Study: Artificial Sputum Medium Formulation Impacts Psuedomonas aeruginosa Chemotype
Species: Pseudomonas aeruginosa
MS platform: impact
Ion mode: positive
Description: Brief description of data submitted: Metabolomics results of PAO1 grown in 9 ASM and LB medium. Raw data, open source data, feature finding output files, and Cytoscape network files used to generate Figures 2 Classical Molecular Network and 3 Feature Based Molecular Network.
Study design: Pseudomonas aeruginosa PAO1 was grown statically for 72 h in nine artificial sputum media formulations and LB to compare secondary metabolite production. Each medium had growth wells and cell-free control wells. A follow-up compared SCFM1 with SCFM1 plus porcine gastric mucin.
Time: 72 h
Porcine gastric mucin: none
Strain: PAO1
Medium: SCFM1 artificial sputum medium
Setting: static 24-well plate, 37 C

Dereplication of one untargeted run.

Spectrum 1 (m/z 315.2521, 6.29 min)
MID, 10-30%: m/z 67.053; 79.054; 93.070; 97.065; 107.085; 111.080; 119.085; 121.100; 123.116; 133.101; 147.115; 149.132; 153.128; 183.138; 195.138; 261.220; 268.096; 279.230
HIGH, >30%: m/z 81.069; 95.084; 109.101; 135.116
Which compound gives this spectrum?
Likely formula C18H34O4 ([M+H]+, ion C18H35O4+). (p = 0.73).
Annotated peaks: 279.230 = C18H31O2+ (loss of 2 H2O) | 261.220 = C18H29O+ (loss of 3 H2O) | 183.138 = C11H19O2+ | 153.128 = C10H17O+ | 149.132 = C11H17+ | 147.115 = C11H15+ | 135.116 = C10H15+ | 133.101 = C10H13+ | 123.116 = C9H15+ | 121.100 = C9H13+ | 119.085 = C9H11+ | 111.080 = C7H11O+ | 109.101 = C8H13+ | 107.085 = C8H11+ | 97.065 = C6H9O+ | 95.084 = C7H11+ | 93.070 = C7H9+ | 81.069 = C6H9+ | 79.054 = C6H7+ | 67.053 = C5H7+

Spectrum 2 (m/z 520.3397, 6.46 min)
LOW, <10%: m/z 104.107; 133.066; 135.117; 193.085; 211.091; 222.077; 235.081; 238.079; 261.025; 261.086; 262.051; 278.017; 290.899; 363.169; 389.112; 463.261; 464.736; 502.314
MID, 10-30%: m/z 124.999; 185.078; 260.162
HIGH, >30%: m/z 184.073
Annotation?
Level 3: LPC 18:2 | C26H50NO7P | [M+H]+.
Annotated peaks: 261.086 = C11H18O5P+ | 260.162 = C16H22NO2+ | 222.077 = C11H12NO4+ | 193.085 = C11H13O3+ | 184.073 = C5H15NO4P+ | 135.117 = C10H15+ | 124.999 = C2H6O4P+ | 104.107 = C5H14NO+

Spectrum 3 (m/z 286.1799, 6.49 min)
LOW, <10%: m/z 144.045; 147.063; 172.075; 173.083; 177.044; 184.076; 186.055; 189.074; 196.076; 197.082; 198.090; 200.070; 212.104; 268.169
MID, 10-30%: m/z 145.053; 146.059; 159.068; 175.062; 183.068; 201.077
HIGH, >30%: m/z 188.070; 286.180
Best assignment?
Likely formula C18H23NO2 ([M+H]+, ion C18H24NO2+). (p = 0.94).
Annotated peaks: 268.169 = C18H22NO+ (loss of H2O) | 212.104 = C14H14NO+ (loss of C4H10O) | 200.070 = C12H10NO2+ (loss of C6H14) | 198.090 = C13H12NO+ (loss of C5H12O) | 188.070 = C11H10NO2+ (loss of C7H14) | 186.055 = C11H8NO2+ | 184.076 = C12H10NO+ | 172.075 = C11H10NO+ | 146.059 = C9H8NO+
Candidates for C18H23NO2 [M+H]+, with the chance of each: 1-hydroxy-2-(non-1-en-1-yl)quinolin-4-one, CCCCCCCC=Cc1cc(=O)c2ccccc2n1O: 45% | 1-(8-hydroxyquinolin-5-yl)nonan-1-one, CCCCCCCCC(=O)c1ccc(O)c2ncccc12: 8% | CCCCCC=CCc1c(C)c(O)c2ccccc2[n+]1[O-]: 3% | none of these: 44%

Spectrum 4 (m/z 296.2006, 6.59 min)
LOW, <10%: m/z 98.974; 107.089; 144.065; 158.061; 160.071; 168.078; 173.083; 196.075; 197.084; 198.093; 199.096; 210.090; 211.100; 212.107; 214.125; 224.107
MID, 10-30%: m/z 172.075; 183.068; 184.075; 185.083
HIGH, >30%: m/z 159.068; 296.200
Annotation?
Level 4: C20H26NO+.
Annotated peaks: 296.200 = C20H26NO+ precursor | 224.107 = C15H14NO+ (loss of C5H12) | 212.107 = C14H14NO+ (loss of C6H12) | 210.090 = C14H12NO+ (loss of C6H14) | 196.075 = C13H10NO+ | 184.075 = C12H10NO+ | 172.075 = C11H10NO+ | 168.078 = C12H10N+

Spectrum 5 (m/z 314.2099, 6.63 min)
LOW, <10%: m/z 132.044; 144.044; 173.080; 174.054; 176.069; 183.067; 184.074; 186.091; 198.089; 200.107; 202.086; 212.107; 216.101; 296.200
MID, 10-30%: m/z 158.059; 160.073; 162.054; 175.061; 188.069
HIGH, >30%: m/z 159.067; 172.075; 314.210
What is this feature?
Likely formula C20H27NO2 ([M+H]+, ion C20H28NO2+). Class: Quinolines and derivatives. (p = 0.92).
Annotated peaks: 314.210 = C20H28NO2+ precursor | 296.200 = C20H26NO+ (loss of H2O) | 216.101 = C13H14NO2+ (loss of C7H14) | 212.107 = C14H14NO+ | 202.086 = C12H12NO2+ | 200.107 = C13H14NO+ | 198.089 = C13H12NO+ | 188.069 = C11H10NO2+ | 186.091 = C12H12NO+ | 184.074 = C12H10NO+ | 176.069 = C10H10NO2+ | 174.054 = C10H8NO2+ | 172.075 = C11H10NO+ | 162.054 = C9H8NO2+ | 160.073 = C10H10NO+ | 158.059 = C10H8NO+ | 144.044 = C9H6NO+ | 132.044 = C8H6NO+
Candidates for C20H27NO2 [M+H]+, with the chance of each: 2-((Z)-undec-4'-enyl)-4-hydroxyquinoline N-oxide, CCCCCCC=CCCCc1cc(O)c2ccccc2[n+]1[O-]: 30% | none of these: 70%

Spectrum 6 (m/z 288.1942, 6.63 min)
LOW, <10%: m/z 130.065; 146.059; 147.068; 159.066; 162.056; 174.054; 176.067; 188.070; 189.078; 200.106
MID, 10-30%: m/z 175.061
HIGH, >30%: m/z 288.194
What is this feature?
The ion is C18H26NO2+. Class: Quinolines and derivatives. (p = 1.00).
Annotated peaks: 288.194 = C18H26NO2+ precursor | 188.070 = C11H10NO2+ | 174.054 = C10H8NO2+ | 146.059 = C9H8NO+

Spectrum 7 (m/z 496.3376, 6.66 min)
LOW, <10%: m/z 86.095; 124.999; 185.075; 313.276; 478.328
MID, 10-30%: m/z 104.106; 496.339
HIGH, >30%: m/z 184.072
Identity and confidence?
Fragments are those of a lysophosphatidylcholine. Mass fits LPC 16:0, C24H50NO7P, as [M+H]+.
Annotated peaks: 496.339 = C24H51NO7P+ precursor | 478.328 = C24H49NO6P+ (loss of H2O) | 184.072 = C5H15NO4P+ | 124.999 = C2H6O4P+ | 104.106 = C5H14NO+

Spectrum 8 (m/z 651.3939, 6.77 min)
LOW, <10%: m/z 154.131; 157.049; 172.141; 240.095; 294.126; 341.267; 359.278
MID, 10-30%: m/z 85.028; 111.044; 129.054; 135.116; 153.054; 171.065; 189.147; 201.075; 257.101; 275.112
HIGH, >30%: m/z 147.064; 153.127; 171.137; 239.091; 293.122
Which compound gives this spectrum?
Likely formula C32H58O13 ([M+H]+, ion C32H59O13+). (p = 1.00).
Annotated peaks: 359.278 = C20H39O5+ | 341.267 = C20H37O4+ | 293.122 = C12H21O8+ | 275.112 = C12H19O7+ | 257.101 = C12H17O6+ | 239.091 = C12H15O5+ | 201.075 = C9H13O5+ | 189.147 = C10H21O3+ | 171.137 = C10H19O2+ | 171.065 = C8H11O4+ | 157.049 = C7H9O4+ | 153.127 = C10H17O+ | 153.054 = C8H9O3+ | 147.064 = C6H11O4+ | 135.116 = C10H15+ | 129.054 = C6H9O3+ | 111.044 = C6H7O2+ | 85.028 = C4H5O2+
Candidates for C32H58O13 [M+H]+, with the chance of each: Rha-Rha-C10-C10, CCCCCCCC(CC(=O)O)OC(=O)CC(CCCCCCC)OC1OC(C)C(O)C(O)C1OC1OC(C)C(O)C(O)C1O: 49% | CCCCCCCC(CC(=O)O)OC(=O)CC(CCCCCCC)OC1OC(C)C(O)C(OC2OC(C)C(O)C(O)C2O)C1O: 8% | none of these: 43%

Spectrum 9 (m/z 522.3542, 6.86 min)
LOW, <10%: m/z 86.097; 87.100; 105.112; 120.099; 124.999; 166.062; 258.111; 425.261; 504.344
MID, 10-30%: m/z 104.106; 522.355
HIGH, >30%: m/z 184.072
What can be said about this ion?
[M+H]+ of LPC 18:1, C26H52NO7P (rule-based lipid annotation).
Annotated peaks: 522.355 = C26H53NO7P+ precursor | 504.344 = C26H51NO6P+ (loss of H2O) | 184.072 = C5H15NO4P+ | 124.999 = C2H6O4P+ | 104.106 = C5H14NO+ | 86.097 = C5H12N+

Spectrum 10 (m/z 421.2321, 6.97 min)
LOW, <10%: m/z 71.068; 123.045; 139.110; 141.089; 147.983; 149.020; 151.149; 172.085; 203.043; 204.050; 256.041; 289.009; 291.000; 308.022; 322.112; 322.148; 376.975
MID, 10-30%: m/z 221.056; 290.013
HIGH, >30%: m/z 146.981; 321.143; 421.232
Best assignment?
C18H39O7P, [M+Na]+: Tri(butoxyethyl)phosphate or an isomer (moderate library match). CCCCOCCOP(=O)(OCCOCCCC)OCCOCCCC.
Annotated peaks: 421.232 = C18H39NaO7P+ precursor | 321.143 = C12H27NaO6P+ | 203.043 = C6H13NaO4P+ | 146.981 = C2H5NaO4P+

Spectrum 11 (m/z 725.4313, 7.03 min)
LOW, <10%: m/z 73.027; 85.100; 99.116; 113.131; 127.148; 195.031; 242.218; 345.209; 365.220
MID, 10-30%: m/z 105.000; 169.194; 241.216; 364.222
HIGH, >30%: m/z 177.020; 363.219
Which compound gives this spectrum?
The ion is C36H69O10S2+. (p = 0.92).
Annotated peaks: 363.219 = C18H35O5S+ | 345.209 = C18H33O4S+ | 241.216 = C15H29O2+ | 195.031 = C6H11O5S+ | 177.020 = C6H9O4S+ | 169.194 = C12H25+ | 113.131 = C8H17+ | 105.000 = C3H5O2S+ | 99.116 = C7H15+ | 85.100 = C6H13+ | 73.027 = C3H5O2+

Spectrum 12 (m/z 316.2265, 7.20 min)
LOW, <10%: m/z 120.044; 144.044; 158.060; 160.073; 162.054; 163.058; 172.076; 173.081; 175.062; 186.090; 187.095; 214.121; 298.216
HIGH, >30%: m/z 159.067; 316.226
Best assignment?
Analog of 2-Nonylquinolin-4(1h)-One (CCCCCCCCCc1cc(=O)c2ccccc2[nH]1); mass difference +44.0262, +C2H4O. Formula C20H29NO2, [M+H]+. The formula is firmer than the structure.
Annotated peaks: 316.226 = C20H30NO2+ precursor | 214.121 = C14H16NO+ | 186.090 = C12H12NO+ | 172.076 = C11H10NO+ | 158.060 = C10H8NO+ | 120.044 = C7H6NO+

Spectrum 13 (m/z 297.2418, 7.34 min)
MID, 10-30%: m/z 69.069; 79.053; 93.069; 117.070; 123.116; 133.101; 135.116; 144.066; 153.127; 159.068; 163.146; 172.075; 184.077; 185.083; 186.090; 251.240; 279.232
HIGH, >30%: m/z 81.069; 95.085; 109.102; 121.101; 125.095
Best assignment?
The ion is C18H33O3+. (p = 0.99).
Annotated peaks: 279.232 = C18H31O2+ (loss of H2O) | 163.146 = C12H19+ | 153.127 = C10H17O+ | 135.116 = C10H15+ | 133.101 = C10H13+ | 125.095 = C8H13O+ | 123.116 = C9H15+ | 121.101 = C9H13+ | 117.070 = C9H9+ | 95.085 = C7H11+ | 93.069 = C7H9+ | 81.069 = C6H9+ | 79.053 = C6H7+ | 69.069 = C5H9+

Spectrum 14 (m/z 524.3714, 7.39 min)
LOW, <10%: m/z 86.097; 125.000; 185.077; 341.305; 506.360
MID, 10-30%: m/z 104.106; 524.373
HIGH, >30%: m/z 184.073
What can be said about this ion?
LPC 18:0, C26H54NO7P, [M+H]+; lysophosphatidylcholine by its class-specific fragments. Branching and the place of the chain on the backbone are not determined.
Annotated peaks: 524.373 = C26H55NO7P+ precursor | 506.360 = C26H53NO6P+ (loss of H2O) | 341.305 = C21H41O3+ | 184.073 = C5H15NO4P+ | 104.106 = C5H14NO+ | 86.097 = C5H12N+

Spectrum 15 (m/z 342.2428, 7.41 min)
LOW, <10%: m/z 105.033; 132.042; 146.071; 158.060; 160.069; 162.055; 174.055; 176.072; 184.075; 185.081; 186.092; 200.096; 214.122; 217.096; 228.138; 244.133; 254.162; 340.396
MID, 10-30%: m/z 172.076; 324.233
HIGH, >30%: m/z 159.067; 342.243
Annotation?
Likely formula C22H31NO2 ([M+H]+, ion C22H32NO2+). Class: Quinolines and derivatives. (p = 0.74).
Annotated peaks: 342.243 = C22H32NO2+ precursor | 324.233 = C22H30NO+ (loss of H2O) | 244.133 = C15H18NO2+ (loss of C7H14) | 228.138 = C15H18NO+ | 214.122 = C14H16NO+ | 186.092 = C12H12NO+ | 184.075 = C12H10NO+ | 174.055 = C10H8NO2+ | 172.076 = C11H10NO+ | 162.055 = C9H8NO2+ | 158.060 = C10H8NO+ | 132.042 = C8H6NO+ | 105.033 = C7H5O+
Candidates for C22H31NO2 [M+H]+, with the chance of each: CCCCC=CCCCCCCCc1cc(=O)c2ccccc2n1O (in silico): 14% | none of these: 86%

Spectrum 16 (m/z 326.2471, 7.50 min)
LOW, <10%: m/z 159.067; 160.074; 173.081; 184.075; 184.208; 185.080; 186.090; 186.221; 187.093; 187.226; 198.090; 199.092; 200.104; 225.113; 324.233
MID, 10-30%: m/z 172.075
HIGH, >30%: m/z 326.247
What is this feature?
Likely formula C22H31NO ([M+H]+, ion C22H32NO+). Class: Quinolines and derivatives. (p = 0.95).
Annotated peaks: 326.247 = C22H32NO+ precursor | 198.090 = C13H12NO+ | 186.090 = C12H12NO+ | 184.075 = C12H10NO+ | 172.075 = C11H10NO+
Candidates for C22H31NO [M+H]+, with the chance of each: 2-[(E)-tridec-4-enyl]-1H-quinolin-4-one, CCCCCCCCC=CCCCc1cc(=O)c2ccccc2[nH]1: 30% | none of these: 70%

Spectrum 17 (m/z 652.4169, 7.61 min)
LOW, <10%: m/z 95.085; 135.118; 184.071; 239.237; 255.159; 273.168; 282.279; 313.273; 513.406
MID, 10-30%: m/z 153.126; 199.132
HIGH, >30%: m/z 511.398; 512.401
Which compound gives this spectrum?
The ion is C32H63NO10P+. (p = 0.98).
Annotated peaks: 511.398 = C30H55O6+ | 282.279 = C18H36NO+ | 255.159 = C14H23O4+ | 199.132 = C11H19O3+ | 184.071 = C5H15NO4P+ | 153.126 = C10H17O+ | 95.085 = C7H11+

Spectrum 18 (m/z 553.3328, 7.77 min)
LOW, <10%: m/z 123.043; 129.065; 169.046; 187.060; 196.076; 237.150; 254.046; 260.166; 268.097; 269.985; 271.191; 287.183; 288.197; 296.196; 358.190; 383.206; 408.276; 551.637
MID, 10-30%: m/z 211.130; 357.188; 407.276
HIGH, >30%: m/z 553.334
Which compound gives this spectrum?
Likely formula C28H50O9 ([M+Na]+, ion C28H50NaO9+). (p = 0.91).
Annotated peaks: 553.334 = C28H50NaO9+ precursor | 271.191 = C15H27O4+ | 187.060 = C8H11O5+ | 169.046 = C6H10NaO4+ | 123.043 = C7H7O2+
Candidates for C28H50O9 [M+Na]+, with the chance of each: CCCCCCC=CCC(CC(=O)OC(CCCCCCC)CC(=O)O)OC1OC(C)C(O)C(O)C1O: 12% | CCCCCCCC=CC(CC(=O)O)OC(=O)CC(CCCCCCC)OC1OC(C)C(O)C(O)C1O (in silico): 11% | none of these: 77%

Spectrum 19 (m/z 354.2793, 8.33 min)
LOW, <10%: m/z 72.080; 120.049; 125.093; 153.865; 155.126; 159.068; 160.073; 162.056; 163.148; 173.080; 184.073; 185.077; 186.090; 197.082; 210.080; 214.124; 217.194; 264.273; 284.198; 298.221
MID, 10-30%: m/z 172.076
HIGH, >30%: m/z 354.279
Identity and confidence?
Likely formula C24H35NO ([M+H]+, ion C24H36NO+). Class: Quinolines and derivatives. (p = 0.92).
Annotated peaks: 354.279 = C24H36NO+ precursor | 284.198 = C19H26NO+ (loss of C5H10) | 217.194 = C16H25+ | 186.090 = C12H12NO+ | 184.073 = C12H10NO+ | 172.076 = C11H10NO+ | 163.148 = C12H19+ | 72.080 = C4H10N+
Candidates for C24H35NO [M+H]+, with the chance of each: CCCCCCCCC=CCCCCCc1cc(=O)c2ccccc2[nH]1 (in silico): 12% | none of these: 88%

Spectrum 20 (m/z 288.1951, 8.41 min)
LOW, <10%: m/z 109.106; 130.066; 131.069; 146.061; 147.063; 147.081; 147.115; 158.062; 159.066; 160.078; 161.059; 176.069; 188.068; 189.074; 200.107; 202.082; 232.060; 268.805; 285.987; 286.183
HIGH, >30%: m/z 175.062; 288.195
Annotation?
The ion is C18H26NO2+. Class: Quinolines and derivatives. (p = 0.97).
Annotated peaks: 288.195 = C18H26NO2+ precursor | 200.107 = C13H14NO+ (loss of C5H12O) | 188.068 = C11H10NO2+ | 176.069 = C10H10NO2+ | 161.059 = C10H9O2+ | 147.115 = C11H15+ | 147.081 = C10H11O+ | 130.066 = C9H8N+

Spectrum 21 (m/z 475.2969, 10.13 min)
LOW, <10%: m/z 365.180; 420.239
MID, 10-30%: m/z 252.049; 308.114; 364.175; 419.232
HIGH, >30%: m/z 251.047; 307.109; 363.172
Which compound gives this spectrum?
Likely formula C28H43O4P ([M+H]+, ion C28H44O4P+). (p = 0.90).
Annotated peaks: 419.232 = C24H36O4P+ (loss of C4H8) | 363.172 = C20H28O4P+ | 307.109 = C16H20O4P+
Candidates for C28H43O4P [M+H]+, with the chance of each: bis(2,4-ditert-butylphenyl) hydrogen phosphate, CC(C)(C)c1ccc(OP(=O)(O)Oc2ccc(C(C)(C)C)cc2C(C)(C)C)c(C(C)(C)C)c1: 30% | bis(2,6-ditert-butylphenyl) hydrogen phosphate, CC(C)(C)c1cccc(C(C)(C)C)c1OP(=O)(O)Oc1c(C(C)(C)C)cccc1C(C)(C)C: 7% | CC(C)(C)CC(C)(C)c1ccc(OP(=O)(O)Oc2ccc(C(C)(C)CC(C)(C)C)cc2)cc1: 4% | bis(3,5-ditert-butylphenyl) hydrogen phosphate, CC(C)(C)c1cc(OP(=O)(O)Oc2cc(C(C)(C)C)cc(C(C)(C)C)c2)cc(C(C)(C)C)c1: 3% | none of these: 56%

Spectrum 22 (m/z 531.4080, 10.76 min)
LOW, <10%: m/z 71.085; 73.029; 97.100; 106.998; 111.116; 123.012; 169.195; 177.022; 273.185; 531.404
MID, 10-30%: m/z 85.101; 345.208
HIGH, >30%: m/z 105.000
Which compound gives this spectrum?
Likely formula C30H58O5S ([M+H]+, ion C30H59O5S+). Class: Carboxylic acids and derivatives. (p = 0.97).
Annotated peaks: 531.404 = C30H59O5S+ precursor | 345.208 = C18H33O4S+ | 177.022 = C6H9O4S+ | 123.012 = C3H7O3S+ | 105.000 = C3H5O2S+ | 97.100 = C7H13+ | 85.101 = C6H13+ | 73.029 = C3H5O2+ | 71.085 = C5H11+
Candidates for C30H58O5S [M+H]+, with the chance of each: Didodecyl 3,3'-sulphinylbispropionate, CCCCCCCCCCCCOC(=O)CC[S+]([O-])CCC(=O)OCCCCCCCCCCCC: 44% | CCCCCCCCCCCCOC(=O)CCSCCC(=O)OCCCCCCC(O)CCCCC: 4% | CCCCCCCCCCCCOC(=O)CCSCC(O)C(=O)OCCCCCCCCCCCC: 3% | CCCCCCCCCCCCOC(=O)CCSCCC(=O)OCCCCCCCCCCCCO (in silico): 3% | none of these: 46%

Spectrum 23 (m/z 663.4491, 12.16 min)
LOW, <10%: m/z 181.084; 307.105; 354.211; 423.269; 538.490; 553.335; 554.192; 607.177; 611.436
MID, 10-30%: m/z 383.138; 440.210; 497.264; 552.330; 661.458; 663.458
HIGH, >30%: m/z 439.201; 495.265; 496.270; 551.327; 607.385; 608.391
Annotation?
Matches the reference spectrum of Tris(2,4-di-tert-butylphenyl)phosphate. Formula C42H63O4P, ion [M+H]+, structure CC(C)(C)c1ccc(OP(=O)(Oc2ccc(C(C)(C)C)cc2C(C)(C)C)Oc2ccc(C(C)(C)C)cc2C(C)(C)C)c(C(C)(C)C)c1.
Annotated peaks: 663.458 = C42H64O4P+ precursor | 551.327 = C34H48O4P+ | 495.265 = C30H40O4P+ | 439.201 = C26H32O4P+ | 383.138 = C22H24O4P+

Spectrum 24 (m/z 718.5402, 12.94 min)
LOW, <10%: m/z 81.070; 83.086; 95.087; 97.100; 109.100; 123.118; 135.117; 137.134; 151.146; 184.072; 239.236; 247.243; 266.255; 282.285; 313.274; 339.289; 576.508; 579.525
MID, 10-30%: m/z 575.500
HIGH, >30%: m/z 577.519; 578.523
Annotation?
Likely formula C39H76NO8P ([M+H]+, ion C39H77NO8P+). (p = 0.94).
Annotated peaks: 577.519 = C37H69O4+ | 575.500 = C37H67O4+ | 339.289 = C21H39O3+ | 239.236 = C16H31O+ | 135.117 = C10H15+ | 123.118 = C9H15+ | 97.100 = C7H13+ | 83.086 = C6H11+
